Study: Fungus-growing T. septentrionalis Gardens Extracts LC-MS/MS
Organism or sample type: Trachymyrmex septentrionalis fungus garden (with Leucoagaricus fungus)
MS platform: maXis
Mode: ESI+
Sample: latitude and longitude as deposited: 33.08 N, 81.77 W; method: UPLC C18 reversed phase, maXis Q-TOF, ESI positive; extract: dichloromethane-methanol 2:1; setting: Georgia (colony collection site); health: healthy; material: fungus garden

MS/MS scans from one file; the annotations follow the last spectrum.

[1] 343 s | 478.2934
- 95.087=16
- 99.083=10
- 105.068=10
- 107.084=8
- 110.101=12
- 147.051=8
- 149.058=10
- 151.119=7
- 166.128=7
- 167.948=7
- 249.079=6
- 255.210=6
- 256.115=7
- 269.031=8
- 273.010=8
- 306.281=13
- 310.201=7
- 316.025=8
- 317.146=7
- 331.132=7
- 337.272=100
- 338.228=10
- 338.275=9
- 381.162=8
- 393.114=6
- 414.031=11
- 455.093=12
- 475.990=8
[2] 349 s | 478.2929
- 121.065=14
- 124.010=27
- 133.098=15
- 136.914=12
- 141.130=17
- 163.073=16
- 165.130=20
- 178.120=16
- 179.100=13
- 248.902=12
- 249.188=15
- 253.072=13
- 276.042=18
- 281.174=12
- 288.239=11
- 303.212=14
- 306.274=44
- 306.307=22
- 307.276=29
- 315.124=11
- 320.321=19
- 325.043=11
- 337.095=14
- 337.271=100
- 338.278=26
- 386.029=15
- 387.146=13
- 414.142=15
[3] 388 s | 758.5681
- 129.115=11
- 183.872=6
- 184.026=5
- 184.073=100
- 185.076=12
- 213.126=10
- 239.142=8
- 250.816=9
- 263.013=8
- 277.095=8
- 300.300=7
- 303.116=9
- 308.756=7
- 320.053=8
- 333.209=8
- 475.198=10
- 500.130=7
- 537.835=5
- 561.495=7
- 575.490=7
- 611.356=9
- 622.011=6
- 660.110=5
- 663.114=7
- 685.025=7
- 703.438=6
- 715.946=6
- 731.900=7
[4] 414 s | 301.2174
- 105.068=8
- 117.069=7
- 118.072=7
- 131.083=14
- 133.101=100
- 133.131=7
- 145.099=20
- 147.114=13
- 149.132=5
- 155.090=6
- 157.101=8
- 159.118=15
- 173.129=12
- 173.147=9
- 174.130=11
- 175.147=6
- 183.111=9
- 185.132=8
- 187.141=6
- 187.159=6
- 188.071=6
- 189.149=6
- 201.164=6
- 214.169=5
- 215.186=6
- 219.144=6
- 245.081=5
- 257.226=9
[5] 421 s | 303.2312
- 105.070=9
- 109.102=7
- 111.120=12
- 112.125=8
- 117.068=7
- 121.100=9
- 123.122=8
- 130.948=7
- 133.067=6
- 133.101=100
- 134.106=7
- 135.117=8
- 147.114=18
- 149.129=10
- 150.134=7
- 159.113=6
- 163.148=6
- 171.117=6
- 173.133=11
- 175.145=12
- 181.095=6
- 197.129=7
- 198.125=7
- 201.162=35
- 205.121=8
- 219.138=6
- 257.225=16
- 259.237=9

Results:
1 (478.2934): LPE 18:2, C23H44NO7P, [M+H]+; lysophosphatidylethanolamine by its class-specific fragments.
Peaks:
  255.210 C19H27+
  306.281 C20H36NO+
  310.201 C17H28NO4+
  337.272 C21H37O3+
2 (478.2929): lysophosphatidylethanolamine; LPE 18:2; C23H44NO7P; [M+H]+.
Peaks:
  121.065 C8H9O+
  281.174 C16H25O4+
3 (758.5681): [M+H]+ of PC 34:2, C42H80NO8P (rule-based lipid annotation).
Peaks:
  184.073 C5H15NO4P+
4 (301.2174): The ion is C20H29O2+.
Peaks:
  117.069 C9H9+
  133.101 C10H13+
  149.132 C11H17+
  157.101 C12H13+
  185.132 C14H17+
  201.164 C15H21+
  257.226 C19H29+ loss of CO2
5 (303.2312): The ion is C20H31O2+. Class: Prenol lipids.
Peaks:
  105.070 C8H9+
  109.102 C8H13+
  121.100 C9H13+
  133.101 C10H13+
  135.117 C10H15+
  163.148 C12H19+
  171.117 C13H15+
  173.133 C13H17+
  201.162 C15H21+
  205.121 C13H17O2+ loss of C7H14
  219.138 C14H19O2+ loss of C6H12
  257.225 C19H29+ loss of CH2O2
